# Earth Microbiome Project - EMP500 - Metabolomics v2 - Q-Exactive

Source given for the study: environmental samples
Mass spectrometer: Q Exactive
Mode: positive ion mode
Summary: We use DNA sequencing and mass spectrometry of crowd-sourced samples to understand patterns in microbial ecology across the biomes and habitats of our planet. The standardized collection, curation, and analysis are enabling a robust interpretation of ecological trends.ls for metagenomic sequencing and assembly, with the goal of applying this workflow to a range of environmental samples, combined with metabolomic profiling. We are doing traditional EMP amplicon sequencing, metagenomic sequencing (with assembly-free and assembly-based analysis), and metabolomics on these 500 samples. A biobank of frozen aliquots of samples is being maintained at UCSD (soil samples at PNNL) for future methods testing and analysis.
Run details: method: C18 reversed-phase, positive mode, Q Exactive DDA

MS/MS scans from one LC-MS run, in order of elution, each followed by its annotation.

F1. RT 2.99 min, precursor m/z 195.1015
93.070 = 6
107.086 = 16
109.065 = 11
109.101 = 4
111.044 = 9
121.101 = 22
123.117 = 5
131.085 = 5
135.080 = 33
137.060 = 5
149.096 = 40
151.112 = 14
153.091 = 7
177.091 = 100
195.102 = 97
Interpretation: Likely formula C11H14O3 ([M+H]+, ion C11H15O3+).
Peak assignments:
  93.070 C7H9+ (loss of C4H6O3)
  107.086 C8H11+ (loss of C3H4O3)
  109.065 C7H9O+ (loss of C4H6O2)
  109.101 C8H13+ (loss of C3H2O3)
  111.044 C6H7O2+ (loss of C5H8O)
  123.117 C9H15+ (loss of C2O3)
  131.085 C10H11+ (loss of CH2O2 + H2O)
  135.080 C9H11O+ (loss of C2H4O2)
  137.060 C8H9O2+ (loss of C3H6O)
  149.096 C10H13O+ (loss of CH2O2)
  151.112 C10H15O+ (loss of CO2)
  153.091 C9H13O2+ (loss of C2H2O)
  177.091 C11H13O2+ (loss of H2O)
  195.102 precursor
Chance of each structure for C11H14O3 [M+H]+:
  Dehydrololiolide, (R)-, CC1(C)CC(=O)CC2(C)OC(=O)C=C12 0.15
  other 0.85

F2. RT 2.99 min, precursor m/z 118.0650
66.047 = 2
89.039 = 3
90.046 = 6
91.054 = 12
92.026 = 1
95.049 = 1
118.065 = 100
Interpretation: The ion is C8H8N+.
Peak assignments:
  89.039 C7H5+ (loss of CH3N)
  90.046 C7H6+•
  91.054 C7H7+ (loss of HCN)
  118.065 precursor

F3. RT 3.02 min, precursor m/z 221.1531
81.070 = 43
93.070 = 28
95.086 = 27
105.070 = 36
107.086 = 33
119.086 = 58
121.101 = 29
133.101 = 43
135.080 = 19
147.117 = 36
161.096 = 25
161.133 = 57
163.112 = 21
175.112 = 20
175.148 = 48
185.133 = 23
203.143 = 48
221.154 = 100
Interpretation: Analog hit: Walleminone | C=C1CC(O)C(O)C(C)C(=O)CC2C1CC2(C)C | [M+H-H2O]+ | delta -14.0157 | -CH2. That gives C14H21O2+. The link is tentative.
Peak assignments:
  81.070 C6H9+ (loss of C8H12O2)
  93.070 C7H9+ (loss of C7H12O2)
  95.086 C7H11+ (loss of C7H10O2)
  105.070 C8H9+ (loss of C6H12O2)
  107.086 C8H11+ (loss of C6H10O2)
  119.086 C9H11+ (loss of C5H10O2)
  135.080 C9H11O+ (loss of C5H10O)
  147.117 C11H15+ (loss of C3H6O2)
  161.096 C11H13O+ (loss of C3H8O)
  161.133 C12H17+ (loss of C2H4O2)
  163.112 C11H15O+ (loss of C3H6O)
  175.112 C12H15O+ (loss of C2H6O)
  175.148 C13H19+ (loss of CH2O2)
  185.133 C14H17+ (loss of 2 H2O)
  203.143 C14H19O+ (loss of H2O)
  221.154 precursor

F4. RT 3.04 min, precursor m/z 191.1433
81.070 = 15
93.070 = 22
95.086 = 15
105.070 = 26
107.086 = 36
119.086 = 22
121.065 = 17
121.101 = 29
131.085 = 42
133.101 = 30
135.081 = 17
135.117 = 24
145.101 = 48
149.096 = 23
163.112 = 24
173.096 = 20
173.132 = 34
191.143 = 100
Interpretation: The ion is C13H19O+.
Peak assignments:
  81.070 C6H9+ (loss of C7H10O)
  93.070 C7H9+ (loss of C6H10O)
  95.086 C7H11+ (loss of C6H8O)
  105.070 C8H9+ (loss of C5H10O)
  107.086 C8H11+ (loss of C5H8O)
  119.086 C9H11+ (loss of C4H8O)
  121.065 C8H9O+ (loss of C5H10)
  131.085 C10H11+ (loss of C3H8O)
  135.081 C9H11O+ (loss of C4H8)
  145.101 C11H13+ (loss of C2H6O)
  149.096 C10H13O+ (loss of C3H6)
  163.112 C11H15O+ (loss of C2H4)
  173.132 C13H17+ (loss of H2O)
  191.143 precursor

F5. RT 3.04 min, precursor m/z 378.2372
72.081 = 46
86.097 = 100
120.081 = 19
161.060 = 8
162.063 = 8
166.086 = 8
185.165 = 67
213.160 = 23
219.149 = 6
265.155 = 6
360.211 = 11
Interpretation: Likely formula C20H31N3O4 ([M+H]+, ion C20H32N3O4+). Likely class: Polypeptides.
Peak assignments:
  72.081 C4H10N+
  86.097 C5H12N+
  120.081 C8H10N+
  161.060 C10H9O2+
  166.086 C9H12NO2+
  185.165 C10H21N2O+ (loss of C10H11NO3)
  213.160 C11H21N2O2+ (loss of C9H11NO2)
  219.149 C13H19N2O+ (loss of C7H13NO3)
  265.155 C14H21N2O3+ (loss of C6H11NO)
Chance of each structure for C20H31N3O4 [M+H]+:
  Ile-Val-Phe, CCC(C)C(N)C(=O)NC(C(=O)NC(Cc1ccccc1)C(=O)O)C(C)C 0.44
  Leu-Val-Phe, CC(C)CC(N)C(=O)NC(C(=O)NC(Cc1ccccc1)C(=O)O)C(C)C 0.04
  Val-Ile-Phe, CCC(C)C(NC(=O)C(N)C(C)C)C(=O)NC(Cc1ccccc1)C(=O)O 0.03
  other 0.49

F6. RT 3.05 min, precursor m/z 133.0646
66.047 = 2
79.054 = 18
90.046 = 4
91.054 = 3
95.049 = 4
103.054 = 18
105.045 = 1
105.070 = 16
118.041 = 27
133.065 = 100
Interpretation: The ion is C9H9O+. May be an in-source fragment.
Peak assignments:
  79.054 C6H7+ (loss of C3H2O)
  90.046 C7H6+•
  91.054 C7H7+ (loss of C2H2O)
  95.049 C6H7O+ (loss of C3H2)
  103.054 C8H7+ (loss of CH2O)
  105.070 C8H9+ (loss of CO)
  118.041 C8H6O+•
  133.065 precursor

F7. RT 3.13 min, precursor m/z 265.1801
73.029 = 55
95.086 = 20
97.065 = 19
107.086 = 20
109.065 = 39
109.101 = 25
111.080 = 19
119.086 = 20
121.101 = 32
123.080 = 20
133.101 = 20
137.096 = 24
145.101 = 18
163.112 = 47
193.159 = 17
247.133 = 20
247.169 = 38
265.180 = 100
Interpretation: The ion is C16H25O3+.
Peak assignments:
  73.029 C3H5O2+ (loss of C13H20O)
  95.086 C7H11+ (loss of C9H14O3)
  97.065 C6H9O+ (loss of C10H16O2)
  107.086 C8H11+ (loss of C8H14O3)
  109.065 C7H9O+ (loss of C9H16O2)
  109.101 C8H13+ (loss of C8H12O3)
  111.080 C7H11O+ (loss of C9H14O2)
  119.086 C9H11+ (loss of C7H14O3)
  123.080 C8H11O+ (loss of C8H14O2)
  137.096 C9H13O+ (loss of C7H12O2)
  145.101 C11H13+ (loss of C5H12O3)
  163.112 C11H15O+ (loss of C5H10O2)
  193.159 C13H21O+ (loss of C3H4O2)
  247.169 C16H23O2+ (loss of H2O)
  265.180 precursor

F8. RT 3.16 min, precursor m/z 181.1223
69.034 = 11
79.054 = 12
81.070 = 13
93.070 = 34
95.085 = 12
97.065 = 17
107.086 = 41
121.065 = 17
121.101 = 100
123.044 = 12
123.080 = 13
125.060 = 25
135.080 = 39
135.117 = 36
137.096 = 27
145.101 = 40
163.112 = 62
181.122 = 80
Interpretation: The ion is C11H17O2+.
Peak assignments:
  69.034 C4H5O+ (loss of C7H12O)
  79.054 C6H7+ (loss of C5H10O2)
  81.070 C6H9+ (loss of C5H8O2)
  93.070 C7H9+ (loss of C4H8O2)
  95.085 C7H11+ (loss of C4H6O2)
  97.065 C6H9O+ (loss of C5H8O)
  107.086 C8H11+ (loss of C3H6O2)
  121.065 C8H9O+ (loss of C3H8O)
  123.044 C7H7O2+ (loss of C4H10)
  123.080 C8H11O+ (loss of C3H6O)
  125.060 C7H9O2+ (loss of C4H8)
  135.080 C9H11O+ (loss of C2H6O)
  137.096 C9H13O+ (loss of C2H4O)
  145.101 C11H13+ (loss of 2 H2O)
  163.112 C11H15O+ (loss of H2O)
  181.122 precursor

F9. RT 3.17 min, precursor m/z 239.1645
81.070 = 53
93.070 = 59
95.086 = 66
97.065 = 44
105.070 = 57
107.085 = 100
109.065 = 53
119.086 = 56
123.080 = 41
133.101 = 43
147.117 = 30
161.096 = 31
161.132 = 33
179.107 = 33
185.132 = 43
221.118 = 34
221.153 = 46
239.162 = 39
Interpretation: Likely formula C14H22O3 ([M+H]+, ion C14H23O3+).
Peak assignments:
  81.070 C6H9+ (loss of C8H14O3)
  93.070 C7H9+ (loss of C7H14O3)
  95.086 C7H11+ (loss of C7H12O3)
  97.065 C6H9O+ (loss of C8H14O2)
  105.070 C8H9+ (loss of C6H14O3)
  107.085 C8H11+ (loss of C6H12O3)
  109.065 C7H9O+ (loss of C7H14O2)
  119.086 C9H11+ (loss of C5H12O3)
  123.080 C8H11O+ (loss of C6H12O2)
  147.117 C11H15+ (loss of C3H8O3)
  161.096 C11H13O+ (loss of C3H10O2)
  161.132 C12H17+ (loss of C2H6O3)
  179.107 C11H15O2+ (loss of C3H8O)
  185.132 C14H17+ (loss of 3 H2O)
  221.153 C14H21O2+ (loss of H2O)
  239.162 precursor

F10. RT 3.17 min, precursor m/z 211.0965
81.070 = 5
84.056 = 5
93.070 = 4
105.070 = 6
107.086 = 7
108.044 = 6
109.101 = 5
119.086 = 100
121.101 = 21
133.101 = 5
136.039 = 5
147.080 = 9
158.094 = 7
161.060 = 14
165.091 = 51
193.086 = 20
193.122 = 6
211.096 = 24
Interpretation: Likely formula C11H14O4 ([M+H]+, ion C11H15O4+).
Peak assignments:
  81.070 C6H9+ (loss of C5H6O4)
  93.070 C7H9+ (loss of C4H6O4)
  105.070 C8H9+ (loss of C3H6O4)
  107.086 C8H11+ (loss of C3H4O4)
  109.101 C8H13+ (loss of C3H2O4)
  119.086 C9H11+ (loss of C2H4O4)
  147.080 C10H11O+ (loss of CH2O2 + H2O)
  161.060 C10H9O2+ (loss of CH6O2)
  165.091 C10H13O2+ (loss of CH2O2)
  193.086 C11H13O3+ (loss of H2O)
  211.096 precursor

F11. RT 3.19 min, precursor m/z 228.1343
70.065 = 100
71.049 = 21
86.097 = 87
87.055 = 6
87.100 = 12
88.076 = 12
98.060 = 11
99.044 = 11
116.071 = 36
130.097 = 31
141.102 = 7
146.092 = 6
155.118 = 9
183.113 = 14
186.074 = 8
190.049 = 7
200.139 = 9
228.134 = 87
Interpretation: The ion is C10H18N3O3+.
Peak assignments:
  70.065 C4H8N+ (loss of C6H10N2O3)
  71.049 C4H7O+ (loss of C6H11N3O2)
  86.097 C5H12N+ (loss of C5H6N2O3)
  87.055 C3H7N2O+ (loss of C7H11NO2)
  88.076 C4H10NO+ (loss of C6H8N2O2)
  98.060 C5H8NO+ (loss of C5H10N2O2)
  99.044 C5H7O2+ (loss of C5H11N3O)
  116.071 C5H10NO2+ (loss of C5H8N2O)
  130.097 C5H12N3O+ (loss of C5H6O2)
  141.102 C7H13N2O+ (loss of C3H5NO2)
  146.092 C5H12N3O2+ (loss of C5H6O)
  155.118 C8H15N2O+ (loss of C2H3NO2)
  183.113 C9H15N2O2+ (loss of CH3NO)
  200.139 C9H18N3O2+ (loss of CO)
  228.134 precursor

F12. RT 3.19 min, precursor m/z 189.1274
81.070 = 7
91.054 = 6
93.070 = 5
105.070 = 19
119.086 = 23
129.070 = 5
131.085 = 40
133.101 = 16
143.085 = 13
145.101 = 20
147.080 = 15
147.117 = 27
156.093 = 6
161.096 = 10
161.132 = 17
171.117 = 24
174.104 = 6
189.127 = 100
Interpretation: The ion is C13H17O+.
Peak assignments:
  81.070 C6H9+ (loss of C7H8O)
  91.054 C7H7+ (loss of C6H10O)
  93.070 C7H9+ (loss of C6H8O)
  105.070 C8H9+ (loss of C5H8O)
  119.086 C9H11+ (loss of C4H6O)
  129.070 C10H9+ (loss of C3H8O)
  131.085 C10H11+ (loss of C3H6O)
  143.085 C11H11+ (loss of C2H6O)
  145.101 C11H13+ (loss of C2H4O)
  147.080 C10H11O+ (loss of C3H6)
  147.117 C11H15+ (loss of C2H2O)
  156.093 C12H12+•
  161.096 C11H13O+ (loss of C2H4)
  161.132 C12H17+ (loss of CO)
  171.117 C13H15+ (loss of H2O)
  174.104 C12H14O+•
  189.127 precursor

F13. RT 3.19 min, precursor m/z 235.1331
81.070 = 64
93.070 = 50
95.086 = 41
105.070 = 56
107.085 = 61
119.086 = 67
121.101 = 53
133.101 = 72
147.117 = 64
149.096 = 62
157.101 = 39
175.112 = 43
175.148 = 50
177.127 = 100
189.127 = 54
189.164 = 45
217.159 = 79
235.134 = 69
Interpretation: The ion is C14H19O3+.
Peak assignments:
  81.070 C6H9+ (loss of C8H10O3)
  93.070 C7H9+ (loss of C7H10O3)
  95.086 C7H11+ (loss of C7H8O3)
  105.070 C8H9+ (loss of C6H10O3)
  107.085 C8H11+ (loss of C6H8O3)
  119.086 C9H11+ (loss of C5H8O3)
  147.117 C11H15+ (loss of C3H4O3)
  149.096 C10H13O+ (loss of C4H6O2)
  157.101 C12H13+ (loss of C2H6O3)
  175.112 C12H15O+ (loss of C2H4O2)
  177.127 C12H17O+ (loss of C2H2O2)
  189.127 C13H17O+ (loss of CH2O2)
  235.134 precursor

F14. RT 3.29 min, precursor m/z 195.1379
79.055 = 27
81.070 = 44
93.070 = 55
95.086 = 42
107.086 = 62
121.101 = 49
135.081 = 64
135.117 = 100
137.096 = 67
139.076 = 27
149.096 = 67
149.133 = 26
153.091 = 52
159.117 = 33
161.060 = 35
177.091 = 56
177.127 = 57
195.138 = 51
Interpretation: The ion is C12H19O2+.
Peak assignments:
  79.055 C6H7+ (loss of C6H12O2)
  81.070 C6H9+ (loss of C6H10O2)
  93.070 C7H9+ (loss of C5H10O2)
  95.086 C7H11+ (loss of C5H8O2)
  107.086 C8H11+ (loss of C4H8O2)
  135.081 C9H11O+ (loss of C3H8O)
  137.096 C9H13O+ (loss of C3H6O)
  139.076 C8H11O2+ (loss of C4H8)
  149.096 C10H13O+ (loss of C2H6O)
  149.133 C11H17+ (loss of CH2O2)
  153.091 C9H13O2+ (loss of C3H6)
  159.117 C12H15+ (loss of 2 H2O)
  177.127 C12H17O+ (loss of H2O)
  195.138 precursor

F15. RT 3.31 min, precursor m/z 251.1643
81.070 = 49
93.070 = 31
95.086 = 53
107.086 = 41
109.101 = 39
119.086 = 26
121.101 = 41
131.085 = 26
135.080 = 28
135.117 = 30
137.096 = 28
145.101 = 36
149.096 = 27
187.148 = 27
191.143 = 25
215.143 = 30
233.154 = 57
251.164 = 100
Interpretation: The ion is C15H23O3+.
Peak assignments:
  81.070 C6H9+ (loss of C9H14O3)
  93.070 C7H9+ (loss of C8H14O3)
  95.086 C7H11+ (loss of C8H12O3)
  107.086 C8H11+ (loss of C7H12O3)
  109.101 C8H13+ (loss of C7H10O3)
  119.086 C9H11+ (loss of C6H12O3)
  131.085 C10H11+ (loss of C5H12O3)
  135.080 C9H11O+ (loss of C6H12O2)
  137.096 C9H13O+ (loss of C6H10O2)
  145.101 C11H13+ (loss of C4H10O3)
  149.096 C10H13O+ (loss of C5H10O2)
  187.148 C14H19+ (loss of CH2O2 + H2O)
  191.143 C13H19O+ (loss of C2H4O2)
  215.143 C15H19O+ (loss of 2 H2O)
  233.154 C15H21O2+ (loss of H2O)
  251.164 precursor

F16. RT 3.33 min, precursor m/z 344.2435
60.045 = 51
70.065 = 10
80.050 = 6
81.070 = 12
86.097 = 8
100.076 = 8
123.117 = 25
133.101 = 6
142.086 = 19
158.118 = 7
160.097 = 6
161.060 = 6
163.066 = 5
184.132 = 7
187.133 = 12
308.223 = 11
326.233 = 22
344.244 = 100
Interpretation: Likely formula C18H33NO5 ([M+H]+, ion C18H34NO5+).
Peak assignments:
  60.045 C2H6NO+
  70.065 C4H8N+
  80.050 C5H6N+
  81.070 C6H9+
  86.097 C5H12N+
  100.076 C5H10NO+
  123.117 C9H15+
  142.086 C7H12NO2+
  158.118 C8H16NO2+ (loss of C10H18O3)
  160.097 C7H14NO3+ (loss of C11H20O2)
  161.060 C10H9O2+ (loss of C8H25NO3)
  184.132 C10H18NO2+ (loss of C8H16O3)
  187.133 C10H19O3+ (loss of C8H15NO2)
  308.223 C18H30NO3+ (loss of 2 H2O)
  326.233 C18H32NO4+ (loss of H2O)
  344.244 precursor

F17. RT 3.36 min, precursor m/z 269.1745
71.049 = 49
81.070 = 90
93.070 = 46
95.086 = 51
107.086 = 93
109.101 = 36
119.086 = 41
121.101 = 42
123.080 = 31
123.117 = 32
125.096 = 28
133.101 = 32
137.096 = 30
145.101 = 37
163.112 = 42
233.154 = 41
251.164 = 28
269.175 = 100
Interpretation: The ion is C15H25O4+.
Peak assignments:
  71.049 C4H7O+ (loss of C11H18O3)
  81.070 C6H9+ (loss of C9H16O4)
  93.070 C7H9+ (loss of C8H16O4)
  95.086 C7H11+ (loss of C8H14O4)
  107.086 C8H11+ (loss of C7H14O4)
  109.101 C8H13+ (loss of C7H12O4)
  119.086 C9H11+ (loss of C6H14O4)
  123.080 C8H11O+ (loss of C7H14O3)
  123.117 C9H15+ (loss of C6H10O4)
  125.096 C8H13O+ (loss of C7H12O3)
  137.096 C9H13O+ (loss of C6H12O3)
  145.101 C11H13+ (loss of C4H12O4)
  163.112 C11H15O+ (loss of C4H10O3)
  233.154 C15H21O2+ (loss of 2 H2O)
  251.164 C15H23O3+ (loss of H2O)
  269.175 precursor

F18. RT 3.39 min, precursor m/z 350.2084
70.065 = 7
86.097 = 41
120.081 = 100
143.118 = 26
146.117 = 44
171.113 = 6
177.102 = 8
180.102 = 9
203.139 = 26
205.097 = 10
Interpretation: Likely formula C18H27N3O4 ([M+H]+, ion C18H28N3O4+).
Peak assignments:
  70.065 C4H8N+
  86.097 C5H12N+
  120.081 C8H10N+
  143.118 C7H15N2O+
  146.117 C7H16NO2+
  171.113 C8H15N2O2+ (loss of C10H13NO2)
  177.102 C10H13N2O+ (loss of C8H15NO3)
  180.102 C10H14NO2+ (loss of C8H14N2O2)
  203.139 C9H19N2O3+ (loss of C9H9NO)
  205.097 C11H13N2O2+ (loss of C7H15NO2)

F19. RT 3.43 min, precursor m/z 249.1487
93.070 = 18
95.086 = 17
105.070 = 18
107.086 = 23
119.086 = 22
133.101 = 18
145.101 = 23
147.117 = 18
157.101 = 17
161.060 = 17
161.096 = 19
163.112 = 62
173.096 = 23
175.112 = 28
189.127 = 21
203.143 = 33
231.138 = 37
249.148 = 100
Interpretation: Likely formula C15H20O3 ([M+H]+, ion C15H21O3+).
Peak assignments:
  93.070 C7H9+ (loss of C8H12O3)
  95.086 C7H11+ (loss of C8H10O3)
  105.070 C8H9+ (loss of C7H12O3)
  107.086 C8H11+ (loss of C7H10O3)
  119.086 C9H11+ (loss of C6H10O3)
  145.101 C11H13+ (loss of C4H8O3)
  147.117 C11H15+ (loss of C4H6O3)
  157.101 C12H13+ (loss of C3H8O3)
  161.060 C10H9O2+ (loss of C5H12O)
  161.096 C11H13O+ (loss of C4H8O2)
  163.112 C11H15O+ (loss of C4H6O2)
  173.096 C12H13O+ (loss of C3H8O2)
  175.112 C12H15O+ (loss of C3H6O2)
  189.127 C13H17O+ (loss of C2H4O2)
  203.143 C14H19O+ (loss of CH2O2)
  231.138 C15H19O2+ (loss of H2O)
  249.148 precursor

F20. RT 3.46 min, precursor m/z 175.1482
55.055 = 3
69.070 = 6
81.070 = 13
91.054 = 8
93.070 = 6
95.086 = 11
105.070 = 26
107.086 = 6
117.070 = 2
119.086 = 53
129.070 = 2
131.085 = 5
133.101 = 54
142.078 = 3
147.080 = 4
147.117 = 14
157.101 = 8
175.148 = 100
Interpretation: The ion is C13H19+.
Peak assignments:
  55.055 C4H7+ (loss of C9H12)
  69.070 C5H9+ (loss of C8H10)
  81.070 C6H9+ (loss of C7H10)
  91.054 C7H7+ (loss of C6H12)
  93.070 C7H9+ (loss of C6H10)
  95.086 C7H11+ (loss of C6H8)
  105.070 C8H9+ (loss of C5H10)
  107.086 C8H11+ (loss of C5H8)
  117.070 C9H9+ (loss of C4H10)
  119.086 C9H11+ (loss of C4H8)
  131.085 C10H11+ (loss of C3H8)
  147.117 C11H15+ (loss of C2H4)
  175.148 precursor
Chance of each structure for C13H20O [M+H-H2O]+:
  2,5,5-trimethyl-1,3,6,7-tetrahydronaphthalen-2-ol, CC1(O)CC=C2C(=CCCC2(C)C)C1 0.12
  CC1=CC2=CC(O)CC(C)(C)C2CC1 (in silico) 0.03
  other 0.85

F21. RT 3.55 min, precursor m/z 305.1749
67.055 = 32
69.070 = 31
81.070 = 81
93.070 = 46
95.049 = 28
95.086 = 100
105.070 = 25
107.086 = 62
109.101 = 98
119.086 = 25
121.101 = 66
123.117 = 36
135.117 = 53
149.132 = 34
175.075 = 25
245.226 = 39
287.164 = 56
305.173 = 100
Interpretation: Formula only (level 4): ion C18H25O4+; adduct uncertain.
Peak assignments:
  67.055 C5H7+
  69.070 C5H9+
  81.070 C6H9+
  93.070 C7H9+
  95.049 C6H7O+
  95.086 C7H11+
  105.070 C8H9+
  107.086 C8H11+ (loss of C10H14O4)
  109.101 C8H13+ (loss of C10H12O4)
  119.086 C9H11+ (loss of C9H14O4)
  123.117 C9H15+ (loss of C9H10O4)
  149.132 C11H17+ (loss of C7H8O4)
  175.075 C11H11O2+ (loss of C7H14O2)
  287.164 C18H23O3+ (loss of H2O)
  305.173 precursor

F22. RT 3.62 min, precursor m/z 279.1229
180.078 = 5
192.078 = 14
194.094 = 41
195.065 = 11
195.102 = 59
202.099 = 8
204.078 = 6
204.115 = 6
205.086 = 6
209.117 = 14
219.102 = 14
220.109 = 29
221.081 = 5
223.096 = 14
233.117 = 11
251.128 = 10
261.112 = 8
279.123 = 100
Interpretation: The ion is C15H19O5+.
Peak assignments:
  192.078 C11H12O3+•
  194.094 C11H14O3+•
  195.065 C10H11O4+ (loss of C5H8O)
  195.102 C11H15O3+ (loss of C4H4O2)
  202.099 C13H14O2+•
  204.078 C12H12O3+•
  204.115 C13H16O2+•
  205.086 C12H13O3+ (loss of C3H6O2)
  209.117 C12H17O3+ (loss of C3H2O2)
  219.102 C13H15O3+ (loss of C2H4O2)
  220.109 C13H16O3+•
  221.081 C12H13O4+ (loss of C3H6O)
  223.096 C12H15O4+ (loss of C3H4O)
  233.117 C14H17O3+ (loss of CH2O2)
  251.128 C14H19O4+ (loss of CO)
  261.112 C15H17O4+ (loss of H2O)
  279.123 precursor

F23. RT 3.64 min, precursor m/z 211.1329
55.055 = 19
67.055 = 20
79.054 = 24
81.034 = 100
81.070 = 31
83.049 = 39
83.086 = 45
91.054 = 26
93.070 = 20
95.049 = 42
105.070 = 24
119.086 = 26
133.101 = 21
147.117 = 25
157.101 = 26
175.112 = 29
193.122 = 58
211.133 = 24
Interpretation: The ion is C12H19O3+.
Peak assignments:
  55.055 C4H7+ (loss of C8H12O3)
  67.055 C5H7+ (loss of C7H12O3)
  79.054 C6H7+ (loss of C6H12O3)
  81.034 C5H5O+ (loss of C7H14O2)
  81.070 C6H9+ (loss of C6H10O3)
  83.049 C5H7O+ (loss of C7H12O2)
  83.086 C6H11+ (loss of C6H8O3)
  91.054 C7H7+ (loss of C5H12O3)
  93.070 C7H9+ (loss of C5H10O3)
  95.049 C6H7O+ (loss of C6H12O2)
  105.070 C8H9+ (loss of C4H10O3)
  119.086 C9H11+ (loss of C3H8O3)
  147.117 C11H15+ (loss of CH2O2 + H2O)
  157.101 C12H13+ (loss of 3 H2O)
  175.112 C12H15O+ (loss of 2 H2O)
  193.122 C12H17O2+ (loss of H2O)
  211.133 precursor

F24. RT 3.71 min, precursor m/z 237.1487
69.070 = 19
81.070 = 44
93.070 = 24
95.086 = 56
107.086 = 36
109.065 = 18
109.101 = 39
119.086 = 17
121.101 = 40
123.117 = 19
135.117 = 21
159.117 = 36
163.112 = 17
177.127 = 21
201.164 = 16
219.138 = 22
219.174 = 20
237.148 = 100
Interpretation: The ion is C14H21O3+.
Peak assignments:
  69.070 C5H9+ (loss of C9H12O3)
  81.070 C6H9+ (loss of C8H12O3)
  93.070 C7H9+ (loss of C7H12O3)
  95.086 C7H11+ (loss of C7H10O3)
  107.086 C8H11+ (loss of C6H10O3)
  109.065 C7H9O+ (loss of C7H12O2)
  109.101 C8H13+ (loss of C6H8O3)
  119.086 C9H11+ (loss of C5H10O3)
  123.117 C9H15+ (loss of C5H6O3)
  159.117 C12H15+ (loss of C2H6O3)
  163.112 C11H15O+ (loss of C3H6O2)
  177.127 C12H17O+ (loss of C2H4O2)
  219.138 C14H19O2+ (loss of H2O)
  237.148 precursor

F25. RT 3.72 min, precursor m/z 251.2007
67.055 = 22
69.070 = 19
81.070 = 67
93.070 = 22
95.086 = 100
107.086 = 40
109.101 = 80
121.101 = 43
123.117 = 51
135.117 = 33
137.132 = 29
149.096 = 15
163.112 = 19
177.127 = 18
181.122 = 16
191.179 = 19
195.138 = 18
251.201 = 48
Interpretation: The ion is C16H27O2+. Likely class: Fatty Acyls.
Peak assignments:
  67.055 C5H7+ (loss of C11H20O2)
  69.070 C5H9+ (loss of C11H18O2)
  81.070 C6H9+ (loss of C10H18O2)
  93.070 C7H9+ (loss of C9H18O2)
  95.086 C7H11+ (loss of C9H16O2)
  107.086 C8H11+ (loss of C8H16O2)
  109.101 C8H13+ (loss of C8H14O2)
  123.117 C9H15+ (loss of C7H12O2)
  137.132 C10H17+ (loss of C6H10O2)
  149.096 C10H13O+ (loss of C6H14O)
  163.112 C11H15O+ (loss of C5H12O)
  177.127 C12H17O+ (loss of C4H10O)
  181.122 C11H17O2+ (loss of C5H10)
  191.179 C14H23+ (loss of C2H4O2)
  195.138 C12H19O2+ (loss of C4H8)
  251.201 precursor

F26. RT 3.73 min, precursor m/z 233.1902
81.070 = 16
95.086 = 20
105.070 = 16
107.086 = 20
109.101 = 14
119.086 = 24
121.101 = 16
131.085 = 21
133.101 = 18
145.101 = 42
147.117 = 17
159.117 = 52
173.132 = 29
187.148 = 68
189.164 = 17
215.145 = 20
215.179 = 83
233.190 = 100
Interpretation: The ion is C16H25O+.
Peak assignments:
  81.070 C6H9+ (loss of C10H16O)
  95.086 C7H11+ (loss of C9H14O)
  105.070 C8H9+ (loss of C8H16O)
  107.086 C8H11+ (loss of C8H14O)
  109.101 C8H13+ (loss of C8H12O)
  119.086 C9H11+ (loss of C7H14O)
  131.085 C10H11+ (loss of C6H14O)
  145.101 C11H13+ (loss of C5H12O)
  147.117 C11H15+ (loss of C5H10O)
  159.117 C12H15+ (loss of C4H10O)
  173.132 C13H17+ (loss of C3H8O)
  187.148 C14H19+ (loss of C2H6O)
  189.164 C14H21+ (loss of C2H4O)
  215.179 C16H23+ (loss of H2O)
  233.190 precursor

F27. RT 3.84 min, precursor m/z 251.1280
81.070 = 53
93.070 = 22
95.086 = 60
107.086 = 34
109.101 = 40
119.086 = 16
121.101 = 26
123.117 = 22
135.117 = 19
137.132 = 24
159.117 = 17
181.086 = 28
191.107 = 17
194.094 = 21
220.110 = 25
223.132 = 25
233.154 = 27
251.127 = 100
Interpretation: The ion is C14H19O4+.
Peak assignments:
  81.070 C6H9+ (loss of C8H10O4)
  93.070 C7H9+ (loss of C7H10O4)
  95.086 C7H11+ (loss of C7H8O4)
  107.086 C8H11+ (loss of C6H8O4)
  109.101 C8H13+ (loss of C6H6O4)
  119.086 C9H11+ (loss of C5H8O4)
  123.117 C9H15+ (loss of C5H4O4)
  137.132 C10H17+ (loss of C4H2O4)
  159.117 C12H15+ (loss of C2H4O4)
  181.086 C10H13O3+ (loss of C4H6O)
  191.107 C12H15O2+ (loss of C2H4O2)
  194.094 C11H14O3+•
  220.110 C13H16O3+•
  223.132 C13H19O3+ (loss of CO)
  251.127 precursor

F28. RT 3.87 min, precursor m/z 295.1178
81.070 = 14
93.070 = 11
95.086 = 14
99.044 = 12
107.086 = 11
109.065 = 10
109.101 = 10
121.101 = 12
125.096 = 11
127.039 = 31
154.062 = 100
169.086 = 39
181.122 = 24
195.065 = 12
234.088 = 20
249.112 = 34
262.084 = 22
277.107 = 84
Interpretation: Likely formula C15H18O6 ([M+H]+, ion C15H19O6+).
Peak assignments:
  81.070 C6H9+
  93.070 C7H9+
  95.086 C7H11+
  99.044 C5H7O2+ (loss of C10H12O4)
  107.086 C8H11+ (loss of C7H8O6)
  109.065 C7H9O+ (loss of C8H10O5)
  109.101 C8H13+ (loss of C7H6O6)
  125.096 C8H13O+ (loss of C7H6O5)
  127.039 C6H7O3+ (loss of C9H12O3)
  154.062 C8H10O3+•
  169.086 C9H13O3+ (loss of C6H6O3)
  181.122 C11H17O2+ (loss of C4H2O4)
  195.065 C10H11O4+ (loss of C5H8O2)
  234.088 C13H14O4+•
  249.112 C14H17O4+ (loss of CH2O2)
  262.084 C14H14O5+•
  277.107 C15H17O5+ (loss of H2O)

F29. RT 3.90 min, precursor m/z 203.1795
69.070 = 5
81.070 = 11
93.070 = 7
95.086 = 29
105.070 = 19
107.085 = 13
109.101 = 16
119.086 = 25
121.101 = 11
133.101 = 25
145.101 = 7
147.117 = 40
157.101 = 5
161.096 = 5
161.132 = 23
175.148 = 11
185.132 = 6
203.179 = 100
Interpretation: The ion is C15H23+.
Peak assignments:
  69.070 C5H9+ (loss of C10H14)
  81.070 C6H9+ (loss of C9H14)
  93.070 C7H9+ (loss of C8H14)
  95.086 C7H11+ (loss of C8H12)
  105.070 C8H9+ (loss of C7H14)
  107.085 C8H11+ (loss of C7H12)
  109.101 C8H13+ (loss of C7H10)
  119.086 C9H11+ (loss of C6H12)
  145.101 C11H13+ (loss of C4H10)
  147.117 C11H15+ (loss of C4H8)
  161.132 C12H17+ (loss of C3H6)
  175.148 C13H19+ (loss of C2H4)
  203.179 precursor
